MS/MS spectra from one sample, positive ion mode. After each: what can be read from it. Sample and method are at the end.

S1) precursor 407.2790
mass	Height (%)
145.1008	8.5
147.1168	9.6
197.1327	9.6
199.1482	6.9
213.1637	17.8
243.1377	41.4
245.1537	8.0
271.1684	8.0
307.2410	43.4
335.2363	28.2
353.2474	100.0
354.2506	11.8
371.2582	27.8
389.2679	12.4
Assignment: C24H38O5, seen as [M+H]+. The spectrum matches 3-alpha-7-beta-12-keto, CC(CCC(=O)O)C1CCC2C3C(O)CC4CC(O)CCC4(C)C3CC(=O)C12C (MSI level 2). RT 4.6 min.
Fragment ions: 145.1008: C11H13+; 147.1168: C11H15+; 197.1327: C15H17+; 199.1482: C15H19+; 213.1637: C16H21+; 245.1537: C16H21O2+; 307.2410: C23H31+; 335.2363: C24H31O+; 353.2474: C24H33O2+; 371.2582: C24H35O3+; 389.2679: C24H37O4+

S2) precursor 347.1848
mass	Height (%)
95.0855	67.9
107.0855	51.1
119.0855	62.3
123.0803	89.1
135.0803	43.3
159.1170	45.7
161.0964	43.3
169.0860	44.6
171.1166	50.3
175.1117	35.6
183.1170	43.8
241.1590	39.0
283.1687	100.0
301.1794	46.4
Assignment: Ion formula C20H27O5+; adduct and structure open. (p = 1.00). RT 4.7 min.
Fragment ions: 95.0855: C7H11+; 107.0855: C8H11+; 119.0855: C9H11+; 123.0803: C8H11O+; 135.0803: C9H11O+; 159.1170: C12H15+; 161.0964: C11H13O+; 169.0860: C9H13O3+; 171.1166: C13H15+; 175.1117: C12H15O+; 183.1170: C14H15+; 241.1590: C17H21O+; 283.1687: C19H23O2+; 301.1794: C19H25O3+

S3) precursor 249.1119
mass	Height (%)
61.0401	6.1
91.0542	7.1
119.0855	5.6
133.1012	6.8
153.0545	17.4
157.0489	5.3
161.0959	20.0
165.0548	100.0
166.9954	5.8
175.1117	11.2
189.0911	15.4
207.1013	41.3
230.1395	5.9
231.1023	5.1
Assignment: Ion formula C14H17O4+; adduct and structure open. (p = 0.99). RT 4.9 min.
Fragment ions: 91.0542: C7H7+; 119.0855: C9H11+; 133.1012: C10H13+; 153.0545: C8H9O3+; 157.0489: C7H9O4+; 161.0959: C11H13O+; 165.0548: C9H9O3+; 175.1117: C12H15O+; 189.0911: C12H13O2+; 207.1013: C12H15O3+; 231.1023: C14H15O3+

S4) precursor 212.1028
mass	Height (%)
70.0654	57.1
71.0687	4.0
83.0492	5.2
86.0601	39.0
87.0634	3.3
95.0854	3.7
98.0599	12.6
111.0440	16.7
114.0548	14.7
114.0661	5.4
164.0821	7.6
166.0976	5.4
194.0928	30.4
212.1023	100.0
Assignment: Ion formula C9H14N3O3+; adduct and structure open. (p = 0.99). RT 4.8 min.
Fragment ions: 70.0654: C4H8N+; 83.0492: C5H7O+; 86.0601: C4H8NO+; 95.0854: C7H11+; 98.0599: C5H8NO+; 111.0440: C6H7O2+; 114.0548: C5H8NO2+; 114.0661: C4H8N3O+; 164.0821: C8H10N3O+; 166.0976: C8H12N3O+; 194.0928: C9H12N3O2+; 212.1023: C9H14N3O3+ (precursor)

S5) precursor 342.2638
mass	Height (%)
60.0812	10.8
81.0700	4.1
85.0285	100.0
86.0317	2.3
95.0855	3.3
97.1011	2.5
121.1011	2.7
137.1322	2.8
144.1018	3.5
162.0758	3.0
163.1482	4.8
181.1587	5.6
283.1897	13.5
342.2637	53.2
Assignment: Lipid: CAR 12:1 (C19H35NO4, [M+H]+). RT 4.9 min.
Fragment ions: 60.0812: C3H10N+; 81.0700: C6H9+; 85.0285: C4H5O2+; 163.1482: C12H19+; 181.1587: C12H21O+; 283.1897: C16H27O4+; 342.2637: C19H36NO4+ (precursor)

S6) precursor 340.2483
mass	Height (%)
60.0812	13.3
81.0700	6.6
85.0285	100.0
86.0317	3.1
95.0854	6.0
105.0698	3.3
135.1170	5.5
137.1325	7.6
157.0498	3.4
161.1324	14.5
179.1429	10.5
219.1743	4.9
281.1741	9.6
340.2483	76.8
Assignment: Level 3: CAR 12:2 | C19H33NO4 | [M+H]+. RT 4.5 min.
Fragment ions: 60.0812: C3H10N+; 81.0700: C6H9+; 85.0285: C4H5O2+; 95.0854: C7H11+; 135.1170: C10H15+; 137.1325: C10H17+; 161.1324: C12H17+; 179.1429: C12H19O+; 219.1743: C15H23O+; 281.1741: C16H25O4+; 340.2483: C19H34NO4+ (precursor)

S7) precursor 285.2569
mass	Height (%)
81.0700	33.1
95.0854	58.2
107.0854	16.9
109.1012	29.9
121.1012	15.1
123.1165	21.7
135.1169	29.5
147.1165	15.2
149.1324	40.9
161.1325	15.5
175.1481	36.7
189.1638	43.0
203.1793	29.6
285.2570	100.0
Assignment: Ion formula C21H33+; adduct and structure open. (p = 1.00). RT 4.8 min.
Candidates, with the chance of each: pregnanediol, CC(O)C1CCC2C3CCC4CC(O)CCC4(C)C3CCC12C as [M+H-2H2O]+ (0.46); 5alpha-pregnene-3beta-ol, C=CC1CCC2C3CCC4CC(O)CCC4(C)C3CCC12C as [M+H-H2O]+ (0.04); none of these (0.50)
Fragment ions: 81.0700: C6H9+; 95.0854: C7H11+; 107.0854: C8H11+; 109.1012: C8H13+; 121.1012: C9H13+; 123.1165: C9H15+; 135.1169: C10H15+; 147.1165: C11H15+; 149.1324: C11H17+; 161.1325: C12H17+; 175.1481: C13H19+; 189.1638: C14H21+; 203.1793: C15H23+; 285.2570: C21H33+ (precursor)

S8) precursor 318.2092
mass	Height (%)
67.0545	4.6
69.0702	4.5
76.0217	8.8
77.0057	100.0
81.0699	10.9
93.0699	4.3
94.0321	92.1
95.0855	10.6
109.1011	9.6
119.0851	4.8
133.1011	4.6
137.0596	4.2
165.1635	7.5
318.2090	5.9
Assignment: Ion formula C16H32NO3S+; adduct and structure open. (p = 0.96). RT 4.6 min.
Fragment ions: 67.0545: C5H7+; 69.0702: C5H9+; 76.0217: C2H6NS+; 77.0057: C2H5OS+; 81.0699: C6H9+; 93.0699: C7H9+; 94.0321: C2H8NOS+; 95.0855: C7H11+; 109.1011: C8H13+; 119.0851: C9H11+; 133.1011: C10H13+; 137.0596: C8H9O2+; 165.1635: C12H21+; 318.2090: C16H32NO3S+ (precursor)

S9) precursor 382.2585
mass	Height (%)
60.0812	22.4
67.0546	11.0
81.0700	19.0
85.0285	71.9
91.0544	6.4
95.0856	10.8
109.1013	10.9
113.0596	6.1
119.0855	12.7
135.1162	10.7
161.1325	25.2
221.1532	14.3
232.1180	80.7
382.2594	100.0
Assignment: Lipid: CAR 14:3;O (C21H35NO5, [M+H]+). RT 4.7 min.
Fragment ions: 60.0812: C3H10N+; 67.0546: C5H7+; 81.0700: C6H9+; 85.0285: C4H5O2+; 91.0544: C7H7+; 95.0856: C7H11+; 109.1013: C8H13+; 113.0596: C6H9O2+; 119.0855: C9H11+; 135.1162: C10H15+; 161.1325: C12H17+; 221.1532: C14H21O2+; 232.1180: C10H18NO5+; 382.2594: C21H36NO5+ (precursor)

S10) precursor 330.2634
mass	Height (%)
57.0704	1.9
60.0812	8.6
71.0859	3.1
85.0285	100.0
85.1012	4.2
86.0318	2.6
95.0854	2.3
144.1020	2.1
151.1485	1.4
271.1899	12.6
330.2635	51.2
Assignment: [M+H]+ of CAR 11:0, C18H35NO4 (rule-based lipid annotation). RT 4.8 min.
Fragment ions: 60.0812: C3H10N+; 85.0285: C4H5O2+; 85.1012: C6H13+; 271.1899: C15H27O4+; 330.2635: C18H36NO4+ (precursor)

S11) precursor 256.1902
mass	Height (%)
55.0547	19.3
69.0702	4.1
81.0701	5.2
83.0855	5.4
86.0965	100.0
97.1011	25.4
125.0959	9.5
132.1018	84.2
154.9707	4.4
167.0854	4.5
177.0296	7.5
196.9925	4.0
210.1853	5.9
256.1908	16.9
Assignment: Ion C14H26NO3+, likely [M+H]+ of C14H25NO3; structure open. Class: Carboxylic acids and derivatives. (p = 0.84). RT 4.9 min.
Fragment ions: 55.0547: C4H7+; 69.0702: C5H9+; 81.0701: C6H9+; 83.0855: C6H11+; 86.0965: C5H12N+; 97.1011: C7H13+; 125.0959: C8H13O+; 132.1018: C6H14NO2+; 210.1853: C13H24NO+; 256.1908: C14H26NO3+ (precursor)

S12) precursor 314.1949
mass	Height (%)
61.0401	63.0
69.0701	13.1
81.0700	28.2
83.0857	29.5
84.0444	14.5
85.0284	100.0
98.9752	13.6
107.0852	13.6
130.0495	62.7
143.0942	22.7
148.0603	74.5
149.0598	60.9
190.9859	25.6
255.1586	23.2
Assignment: acylcarnitine; CAR 9:2;O; C16H27NO5; [M+H]+. RT 4.8 min.
Fragment ions: 69.0701: C5H9+; 81.0700: C6H9+; 83.0857: C6H11+; 84.0444: C4H6NO+; 85.0284: C4H5O2+; 107.0852: C8H11+; 130.0495: C5H8NO3+; 148.0603: C5H10NO4+; 149.0598: C9H9O2+; 255.1586: C14H23O4+

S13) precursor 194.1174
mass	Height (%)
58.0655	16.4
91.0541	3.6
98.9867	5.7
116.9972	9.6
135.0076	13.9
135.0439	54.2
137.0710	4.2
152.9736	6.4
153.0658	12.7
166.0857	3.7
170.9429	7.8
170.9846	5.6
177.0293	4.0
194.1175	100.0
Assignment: Ion formula C11H16NO2+; adduct and structure open. (p = 0.96). RT 4.8 min.
Fragment ions: 58.0655: C3H8N+; 91.0541: C7H7+; 135.0439: C8H7O2+; 166.0857: C9H12NO2+; 194.1175: C11H16NO2+ (precursor)

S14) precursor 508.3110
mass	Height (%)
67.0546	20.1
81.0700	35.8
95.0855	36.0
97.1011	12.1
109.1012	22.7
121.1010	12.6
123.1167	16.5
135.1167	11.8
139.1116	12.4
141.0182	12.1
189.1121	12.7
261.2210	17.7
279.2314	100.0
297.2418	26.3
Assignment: Ion C24H46NO10+, likely [M+NH4]+ of C24H42O10; structure open. (p = 0.97). RT 4.8 min.
Candidates for C24H42O10 [M+NH4]+, with the chance of each: 12-Hydroxy-13-O-glucuronoside-octadec-9Z-enoate, CCCCCC(O)C(CC=CCCCCCCCC(=O)O)OC1OC(C(=O)O)C(O)C(O)C1O (0.11); 12-O-Glucuronoside-13-hydroxyoctadec-9Z-enoate, CCCCCC(OC1OC(C(=O)O)C(O)C(O)C1O)C(O)CC=CCCCCCCCC(=O)O (0.11); 9-Hydroxy-10-O-glucuronoside-12Z-octadecenoate, CCCCCC=CCC(OC1OC(C(=O)O)C(O)C(O)C1O)C(O)CCCCCCCC(=O)O (0.06); 10-Hydroxy-octadec-12Z-enoate-9-glucuronide, CCCCCC=CCC(O)C(CCCCCCCC(=O)O)OC1OC(C(=O)O)C(O)C(O)C1O (0.04); none of these (0.68)
Fragment ions: 67.0546: C5H7+; 81.0700: C6H9+; 95.0855: C7H11+; 97.1011: C7H13+; 109.1012: C8H13+; 121.1010: C9H13+; 123.1167: C9H15+; 135.1167: C10H15+; 139.1116: C9H15O+; 141.0182: C6H5O4+; 189.1121: C9H17O4+; 261.2210: C18H29O+; 279.2314: C18H31O2+; 297.2418: C18H33O3+

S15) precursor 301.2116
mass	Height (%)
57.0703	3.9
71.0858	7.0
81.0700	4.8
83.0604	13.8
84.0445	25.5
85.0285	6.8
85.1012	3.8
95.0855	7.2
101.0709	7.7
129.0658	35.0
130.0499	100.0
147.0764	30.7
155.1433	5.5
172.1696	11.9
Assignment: Gln-C10:0, C15H28N2O4, [M+H]+, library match (level 2). SMILES CCCCCCCCCC(=O)NC(CCC(N)=O)C(=O)O. RT 4.5 min.
Fragment ions: 57.0703: C4H9+; 71.0858: C5H11+; 81.0700: C6H9+; 83.0604: C4H7N2+; 84.0445: C4H6NO+; 85.1012: C6H13+; 95.0855: C7H11+; 101.0709: C4H9N2O+; 129.0658: C5H9N2O2+; 130.0499: C5H8NO3+; 147.0764: C5H11N2O3+; 155.1433: C10H19O+; 172.1696: C10H22NO+

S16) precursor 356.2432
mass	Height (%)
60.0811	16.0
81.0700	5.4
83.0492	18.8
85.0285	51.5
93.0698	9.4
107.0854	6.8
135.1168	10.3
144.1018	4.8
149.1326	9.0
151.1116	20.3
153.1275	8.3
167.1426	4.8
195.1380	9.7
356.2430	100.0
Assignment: Lipid: CAR 12:2;O (C19H33NO5, [M+H]+). Only the carbons, unsaturation and extra oxygens of the chain are known. RT 4.6 min.
Fragment ions: 60.0811: C3H10N+; 81.0700: C6H9+; 83.0492: C5H7O+; 85.0285: C4H5O2+; 93.0698: C7H9+; 107.0854: C8H11+; 135.1168: C10H15+; 144.1018: C7H14NO2+; 149.1326: C11H17+; 151.1116: C10H15O+; 153.1275: C10H17O+; 167.1426: C11H19O+; 195.1380: C12H19O2+; 356.2430: C19H34NO5+ (precursor)

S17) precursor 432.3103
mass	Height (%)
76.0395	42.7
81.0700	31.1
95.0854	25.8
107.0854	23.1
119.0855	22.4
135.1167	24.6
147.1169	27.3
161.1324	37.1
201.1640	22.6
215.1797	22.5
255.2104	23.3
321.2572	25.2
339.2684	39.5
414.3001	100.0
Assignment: [M+H-H2O]+, C26H43NO5, CC(CCC(=O)NCC(=O)O)C1CCC2C3C(O)CC4CC(O)CCC4(C)C3CCC12C, Glycoursodeoxycholic acid [level 2]. RT 4.5 min.
Fragment ions: 76.0395: C2H6NO2+; 81.0700: C6H9+; 95.0854: C7H11+; 107.0854: C8H11+; 119.0855: C9H11+; 135.1167: C10H15+; 147.1169: C11H15+; 161.1324: C12H17+; 201.1640: C15H21+; 215.1797: C16H23+; 321.2572: C24H33+; 339.2684: C24H35O+; 414.3001: C26H40NO3+

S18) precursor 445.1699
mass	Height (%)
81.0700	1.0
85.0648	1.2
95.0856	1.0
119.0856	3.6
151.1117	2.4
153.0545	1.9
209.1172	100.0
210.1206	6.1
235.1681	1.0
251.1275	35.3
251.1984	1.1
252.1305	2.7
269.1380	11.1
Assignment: Ion C20H29O11+, likely [M+H]+ of C20H28O11; structure open. (p = 0.90). RT 4.5 min.
Candidates for C20H28O11 [M+H]+, with the chance of each: CCCCCc1oc(CCC(=O)OC2OC(C(=O)O)C(O)C(O)C2O)c(C(=O)O)c1C (in silico) (0.11); none of these (0.89)
Fragment ions: 209.1172: C12H17O3+; 251.1275: C14H19O4+; 269.1380: C14H21O5+

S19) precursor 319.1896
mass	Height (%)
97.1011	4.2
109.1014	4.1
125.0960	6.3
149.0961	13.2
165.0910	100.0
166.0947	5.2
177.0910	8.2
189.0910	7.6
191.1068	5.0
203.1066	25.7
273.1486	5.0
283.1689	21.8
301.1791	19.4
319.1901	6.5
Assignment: Ion formula C19H27O4+; adduct and structure open. (p = 1.00). RT 4.9 min.
Fragment ions: 97.1011: C7H13+; 109.1014: C8H13+; 125.0960: C8H13O+; 149.0961: C10H13O+; 165.0910: C10H13O2+; 177.0910: C11H13O2+; 189.0910: C12H13O2+; 191.1068: C12H15O2+; 203.1066: C13H15O2+; 273.1486: C17H21O3+; 283.1689: C19H23O2+; 301.1791: C19H25O3+; 319.1901: C19H27O4+ (precursor)

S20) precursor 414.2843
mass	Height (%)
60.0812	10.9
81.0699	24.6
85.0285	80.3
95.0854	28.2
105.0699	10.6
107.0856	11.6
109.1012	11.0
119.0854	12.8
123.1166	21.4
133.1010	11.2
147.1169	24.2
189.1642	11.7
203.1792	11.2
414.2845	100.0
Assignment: CAR 15:2;O2, C22H39NO6, [M+H]+; acylcarnitine by its class-specific fragments. The places of the oxygens and of any double bond are not determined. RT 4.9 min.
Fragment ions: 60.0812: C3H10N+; 81.0699: C6H9+; 85.0285: C4H5O2+; 95.0854: C7H11+; 105.0699: C8H9+; 107.0856: C8H11+; 109.1012: C8H13+; 119.0854: C9H11+; 123.1166: C9H15+; 133.1010: C10H13+; 147.1169: C11H15+; 189.1642: C14H21+; 203.1792: C15H23+; 414.2845: C22H40NO6+ (precursor)

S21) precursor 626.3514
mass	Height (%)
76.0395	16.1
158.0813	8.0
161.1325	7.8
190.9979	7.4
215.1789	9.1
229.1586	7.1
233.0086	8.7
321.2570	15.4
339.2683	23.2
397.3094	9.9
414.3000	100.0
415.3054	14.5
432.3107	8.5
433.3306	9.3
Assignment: Ion C32H52NO11+, likely [M+H]+ of C32H51NO11; structure open. (p = 0.96). RT 4.6 min.
Candidates for C32H51NO11 [M+H]+, with the chance of each: Glycochenodeoxycholic acid 3-glucuronide, CC(CCC(=O)NCC(=O)O)C1CCC2C3C(O)CC4CC(OC5OC(C(=O)O)C(O)C(O)C5O)CCC4(C)C3CCC12C (0.17); CC(CCC(=O)NCC(=O)O)C1CCC2C3CCC4CC(OC5OC(C(=O)O)C(O)C(O)C5O)CCC4(C)C3CC(O)C12C (in silico) (0.12); none of these (0.71)
Fragment ions: 76.0395: C2H6NO2+; 158.0813: C7H12NO3+; 161.1325: C12H17+; 215.1789: C16H23+; 229.1586: C16H21O+; 321.2570: C24H33+; 339.2683: C24H35O+; 397.3094: C27H41O2+; 414.3000: C26H40NO3+; 432.3107: C26H42NO4+; 433.3306: C27H45O4+

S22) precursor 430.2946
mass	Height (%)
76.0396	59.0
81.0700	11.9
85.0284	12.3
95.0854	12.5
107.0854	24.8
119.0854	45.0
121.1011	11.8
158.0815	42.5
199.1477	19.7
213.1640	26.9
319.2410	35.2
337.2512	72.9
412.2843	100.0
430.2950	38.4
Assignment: Ion formula C26H40NO4+; adduct and structure open. (p = 1.00). RT 4.9 min.
Fragment ions: 76.0396: C2H6NO2+; 81.0700: C6H9+; 85.0284: C4H5O2+; 95.0854: C7H11+; 107.0854: C8H11+; 119.0854: C9H11+; 121.1011: C9H13+; 158.0815: C7H12NO3+; 199.1477: C15H19+; 213.1640: C16H21+; 319.2410: C24H31+; 337.2512: C24H33O+; 412.2843: C26H38NO3+; 430.2950: C26H40NO4+ (precursor)

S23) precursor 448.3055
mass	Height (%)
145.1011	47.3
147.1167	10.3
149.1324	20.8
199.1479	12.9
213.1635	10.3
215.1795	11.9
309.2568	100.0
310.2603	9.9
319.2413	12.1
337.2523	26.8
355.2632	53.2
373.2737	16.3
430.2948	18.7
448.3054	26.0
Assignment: Ion formula C26H42NO5+; adduct and structure open. (p = 1.00). RT 4.8 min.
Fragment ions: 145.1011: C11H13+; 147.1167: C11H15+; 149.1324: C11H17+; 199.1479: C15H19+; 213.1635: C16H21+; 215.1795: C16H23+; 309.2568: C23H33+; 319.2413: C24H31+; 337.2523: C24H33O+; 355.2632: C24H35O2+; 373.2737: C24H37O3+; 430.2948: C26H40NO4+; 448.3054: C26H42NO5+ (precursor)

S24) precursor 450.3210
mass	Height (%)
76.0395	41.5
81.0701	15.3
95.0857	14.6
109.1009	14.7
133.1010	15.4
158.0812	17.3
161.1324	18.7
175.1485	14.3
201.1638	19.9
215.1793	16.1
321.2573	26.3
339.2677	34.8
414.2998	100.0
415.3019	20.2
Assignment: Level 2: Glycoursodeoxycholic acid | C26H43NO5 | [M+H]+ | CC(CCC(=O)NCC(=O)O)C1CCC2C3C(O)CC4CC(O)CCC4(C)C3CCC12C Ambiguous: glycodeoxycholic acid (CC(CCC(=O)NCC(=O)O)C1CCC2C3CCC4CC(O)CCC4(C)C3CC(O)C12C) fits too. RT 4.6 min.
Fragment ions: 76.0395: C2H6NO2+; 81.0701: C6H9+; 95.0857: C7H11+; 109.1009: C8H13+; 133.1010: C10H13+; 158.0812: C7H12NO3+; 161.1324: C12H17+; 175.1485: C13H19+; 201.1638: C15H21+; 215.1793: C16H23+; 321.2573: C24H33+; 339.2677: C24H35O+; 414.2998: C26H40NO3+

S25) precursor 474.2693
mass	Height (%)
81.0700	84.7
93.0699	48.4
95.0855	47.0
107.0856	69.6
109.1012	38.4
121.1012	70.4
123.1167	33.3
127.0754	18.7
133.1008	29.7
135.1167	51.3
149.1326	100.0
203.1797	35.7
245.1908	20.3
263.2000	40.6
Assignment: Ion C23H40NO9+, likely [M+NH4]+ of C23H36O9; structure open. (p = 0.95). RT 4.6 min.
Fragment ions: 81.0700: C6H9+; 93.0699: C7H9+; 95.0855: C7H11+; 107.0856: C8H11+; 109.1012: C8H13+; 121.1012: C9H13+; 123.1167: C9H15+; 127.0754: C7H11O2+; 133.1008: C10H13+; 135.1167: C10H15+; 149.1326: C11H17+; 203.1797: C15H23+; 245.1908: C17H25O+; 263.2000: C17H27O2+

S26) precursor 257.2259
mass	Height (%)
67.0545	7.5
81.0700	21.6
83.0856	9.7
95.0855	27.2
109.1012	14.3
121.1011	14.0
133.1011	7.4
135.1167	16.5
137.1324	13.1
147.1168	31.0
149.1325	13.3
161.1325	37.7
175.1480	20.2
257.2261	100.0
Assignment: Ion formula C19H29+; adduct and structure open. (p = 1.00). RT 4.5 min.
Fragment ions: 67.0545: C5H7+; 81.0700: C6H9+; 83.0856: C6H11+; 95.0855: C7H11+; 109.1012: C8H13+; 121.1011: C9H13+; 133.1011: C10H13+; 135.1167: C10H15+; 137.1324: C10H17+; 147.1168: C11H15+; 149.1325: C11H17+; 161.1325: C12H17+; 175.1480: C13H19+; 257.2261: C19H29+ (precursor)

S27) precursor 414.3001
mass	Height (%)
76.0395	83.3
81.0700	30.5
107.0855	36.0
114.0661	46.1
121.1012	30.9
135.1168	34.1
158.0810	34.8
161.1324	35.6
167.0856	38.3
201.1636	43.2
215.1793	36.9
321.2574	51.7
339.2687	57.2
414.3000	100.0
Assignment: Ion formula C26H40NO3+; adduct and structure open. Class: Steroids and steroid derivatives. Possibly formed in the source. (p = 1.00). RT 4.5 min.
Fragment ions: 76.0395: C2H6NO2+; 81.0700: C6H9+; 107.0855: C8H11+; 121.1012: C9H13+; 135.1168: C10H15+; 158.0810: C7H12NO3+; 161.1324: C12H17+; 167.0856: C13H11+; 201.1636: C15H21+; 215.1793: C16H23+; 321.2574: C24H33+; 339.2687: C24H35O+; 414.3000: C26H40NO3+ (precursor)

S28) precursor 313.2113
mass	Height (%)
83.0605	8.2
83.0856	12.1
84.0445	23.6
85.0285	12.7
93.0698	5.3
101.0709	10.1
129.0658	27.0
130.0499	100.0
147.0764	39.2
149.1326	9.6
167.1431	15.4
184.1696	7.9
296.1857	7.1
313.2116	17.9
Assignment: Ion formula C16H29N2O4+; adduct and structure open. (p = 1.00). RT 4.5 min.
Fragment ions: 83.0605: C4H7N2+; 83.0856: C6H11+; 84.0445: C4H6NO+; 85.0285: C4H5O2+; 93.0698: C7H9+; 101.0709: C4H9N2O+; 129.0658: C5H9N2O2+; 130.0499: C5H8NO3+; 147.0764: C5H11N2O3+; 149.1326: C11H17+; 167.1431: C11H19O+; 184.1696: C11H22NO+; 296.1857: C16H26NO4+; 313.2116: C16H29N2O4+ (precursor)

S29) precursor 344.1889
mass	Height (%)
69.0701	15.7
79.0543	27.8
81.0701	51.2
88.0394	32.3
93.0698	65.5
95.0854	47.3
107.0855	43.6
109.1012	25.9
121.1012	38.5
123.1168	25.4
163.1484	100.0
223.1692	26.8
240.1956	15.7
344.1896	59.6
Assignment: Tentative composition C17H30NO4S+. (p = 0.88). RT 4.7 min.
Fragment ions: 69.0701: C5H9+; 79.0543: C6H7+; 81.0701: C6H9+; 88.0394: C3H6NO2+; 93.0698: C7H9+; 95.0854: C7H11+; 107.0855: C8H11+; 109.1012: C8H13+; 121.1012: C9H13+; 123.1168: C9H15+; 163.1484: C12H19+; 223.1692: C14H23O2+; 240.1956: C14H26NO2+; 344.1896: C17H30NO4S+ (precursor)

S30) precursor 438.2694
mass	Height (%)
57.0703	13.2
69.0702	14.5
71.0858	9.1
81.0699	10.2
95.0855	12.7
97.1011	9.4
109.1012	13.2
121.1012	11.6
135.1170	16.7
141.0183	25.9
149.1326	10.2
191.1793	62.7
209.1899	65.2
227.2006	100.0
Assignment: Ion C20H40NO9+, likely [M+NH4]+ of C20H36O9; structure open. (p = 0.99). RT 4.7 min.
Fragment ions: 57.0703: C4H9+; 69.0702: C5H9+; 71.0858: C5H11+; 81.0699: C6H9+; 95.0855: C7H11+; 97.1011: C7H13+; 109.1012: C8H13+; 121.1012: C9H13+; 135.1170: C10H15+; 141.0183: C6H5O4+; 149.1326: C11H17+; 191.1793: C14H23+; 209.1899: C14H25O+; 227.2006: C14H27O2+

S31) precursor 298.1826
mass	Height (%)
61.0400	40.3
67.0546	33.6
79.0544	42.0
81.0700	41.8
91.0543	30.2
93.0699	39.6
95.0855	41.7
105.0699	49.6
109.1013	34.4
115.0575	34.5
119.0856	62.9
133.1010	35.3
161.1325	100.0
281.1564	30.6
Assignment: Precursor ion composition C16H28NO2S+; no structure assigned. RT 4.6 min.
Fragment ions: 67.0546: C5H7+; 79.0544: C6H7+; 81.0700: C6H9+; 91.0543: C7H7+; 93.0699: C7H9+; 95.0855: C7H11+; 105.0699: C8H9+; 109.1013: C8H13+; 115.0575: C6H11S+; 119.0856: C9H11+; 133.1010: C10H13+; 161.1325: C12H17+; 281.1564: C16H25O2S+

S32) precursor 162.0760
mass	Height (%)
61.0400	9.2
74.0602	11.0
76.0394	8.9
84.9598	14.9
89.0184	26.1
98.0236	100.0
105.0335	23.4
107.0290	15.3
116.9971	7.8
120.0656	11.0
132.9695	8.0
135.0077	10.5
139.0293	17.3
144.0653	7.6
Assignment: Ion C6H12NO4+, likely [M+H]+ of C6H11NO4; structure open. (p = 0.95). RT 4.7 min.
Candidates for C6H11NO4 [M+H]+, with the chance of each: N-acetyl-threonine, CC(=O)NC(C(=O)O)C(C)O (0.06); 3-hydroxybutyroyl glycine, CC(O)CC(=O)NCC(=O)O (0.04); none of these (0.90)
Fragment ions: 74.0602: C3H8NO+; 76.0394: C2H6NO2+; 98.0236: C4H4NO2+; 120.0656: C4H10NO3+; 144.0653: C6H10NO3+

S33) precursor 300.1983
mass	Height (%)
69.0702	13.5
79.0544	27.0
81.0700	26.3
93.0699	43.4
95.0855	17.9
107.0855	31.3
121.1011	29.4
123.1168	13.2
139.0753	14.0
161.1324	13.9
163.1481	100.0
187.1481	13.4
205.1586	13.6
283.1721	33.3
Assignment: Ion formula C16H30NO2S+; adduct and structure open. (p = 0.93). RT 4.8 min.
Fragment ions: 69.0702: C5H9+; 79.0544: C6H7+; 81.0700: C6H9+; 93.0699: C7H9+; 95.0855: C7H11+; 107.0855: C8H11+; 121.1011: C9H13+; 123.1168: C9H15+; 139.0753: C8H11O2+; 161.1324: C12H17+; 163.1481: C12H19+; 187.1481: C14H19+; 205.1586: C14H21O+; 283.1721: C16H27O2S+

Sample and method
Organism: Homo sapiens
Instrument: Q Exactive
Preparation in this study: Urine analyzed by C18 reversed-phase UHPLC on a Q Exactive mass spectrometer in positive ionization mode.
Material: urine
Clinical group: type 1 diabetes
Method: C18 RP-UHPLC positive mode, Q Exactive
Data set: SEED Grants - - Urine
Repository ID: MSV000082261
